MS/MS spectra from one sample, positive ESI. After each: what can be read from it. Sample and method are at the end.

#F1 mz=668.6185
strong (>30%): 283.2639 [C18H35O2+] 311.2954 [C20H39O2+] 668.6203 [C41H82NO5+ (precursor)]
medium (5-30%): 284.2677 312.3004
weak (<5%): 285.2707 313.3010
Call: Ion formula probably C41H82NO5+. Retention 8.2 min.

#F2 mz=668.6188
strong (>30%): 283.2643 [C18H35O2+] 311.2949 [C20H39O2+] 668.6188 [C41H82NO5+ (precursor)]
medium (5-30%): 284.2671 312.3004
weak (<5%): 313.3024
Call: Ion formula probably C41H82NO5+. Retention 8.2 min.

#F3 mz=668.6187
strong (>30%): 283.2643 [C18H35O2+] 311.2954 [C20H39O2+] 668.6193 [C41H82NO5+ (precursor)]
medium (5-30%): 284.2677 312.2990
weak (<5%): 285.2721 313.3017
Call: Ion formula probably C41H82NO5+. Retention 8.6 min.

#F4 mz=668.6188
strong (>30%): 283.2640 [C18H35O2+] 311.2953 [C20H39O2+] 668.6191 [C41H82NO5+ (precursor)]
medium (5-30%): 284.2674 312.2983
weak (<5%): 313.3029
Call: Ion formula probably C41H82NO5+. Retention 8.6 min.

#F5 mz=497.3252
strong (>30%): 155.0107 [C3H8O5P+]
medium (5-30%): 98.9843 [H4O4P+] 156.0139 173.0212 [C3H10O6P+] 229.0472 [C6H14O7P+] 495.3527
Call: Lipid LPG O-18:1 (C24H49O8P, [M+H]+); chains and positions are not fixed. Estimated probability 0.92. Retention 8.6 min.

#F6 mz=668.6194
strong (>30%): 283.2642 [C18H35O2+] 311.2956 [C20H39O2+] 668.6196 [C41H82NO5+ (precursor)]
medium (5-30%): 284.2678 312.2990
weak (<5%): 285.2702
Call: Ion formula probably C41H82NO5+. Retention 9.1 min.

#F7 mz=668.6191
strong (>30%): 283.2640 [C18H35O2+] 311.2956 [C20H39O2+] 668.6200 [C41H82NO5+ (precursor)]
medium (5-30%): 284.2682 312.2985
weak (<5%): 313.3006
Call: Ion formula probably C41H82NO5+. Retention 9.1 min.

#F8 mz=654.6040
strong (>30%): 283.2646 [C18H35O2+] 311.2959 [C20H39O2+] 370.3322 [C22H44NO3+] 398.3639 [C24H48NO3+] 654.6043 [C40H80NO5+ (precursor)]
medium (5-30%): 269.2477 [C17H33O2+] 284.2692 297.2784 [C19H37O2+] 312.2947 371.3364 399.3683
weak (<5%): 298.2859
Call: Ion formula probably C40H80NO5+. Likely class: Fatty Acyls. Estimated probability 0.74. Retention 9.4 min.

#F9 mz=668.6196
strong (>30%): 283.2644 [C18H35O2+] 311.2957 [C20H39O2+] 668.6193 [C41H82NO5+ (precursor)]
medium (5-30%): 284.2672 312.2992
weak (<5%): 285.2705 313.3003
Call: Ion formula probably C41H82NO5+. Retention 9.6 min.

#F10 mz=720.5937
strong (>30%): 184.0744 [C5H15NO4P+]
medium (5-30%): 185.0819 [C9H13O4+] 397.2764 720.5912 [C40H83NO7P+ (precursor)]
weak (<5%): 117.0889 398.2762 575.5029
Call: [M+H]+ of PC O-32:0, C40H82NO7P (rule-based lipid annotation). Sum composition; the individual chains are not resolved. Retention 9.6 min.

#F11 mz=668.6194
strong (>30%): 283.2644 [C18H35O2+] 311.2954 [C20H39O2+] 668.6194 [C41H82NO5+ (precursor)]
medium (5-30%): 284.2676 312.2983
weak (<5%): 313.3024
Call: Ion formula probably C41H82NO5+. Retention 9.6 min.

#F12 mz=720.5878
strong (>30%): 184.0746 [C5H15NO4P+]
medium (5-30%): 185.0770 397.2751 398.2843 575.5035 [C37H67O4+] 720.5834 [C40H83NO7P+ (precursor)]
weak (<5%): 149.0005 186.0814 576.5041
Call: ether phosphatidylcholine; PC O-32:0; C40H82NO7P; [M+H]+. Retention 9.7 min.

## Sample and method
Species: Rattus norvegicus
Instrument: impact
Material: cecal content
Method: C18 reversed-phase UHPLC, positive mode, Bruker maXis Impact
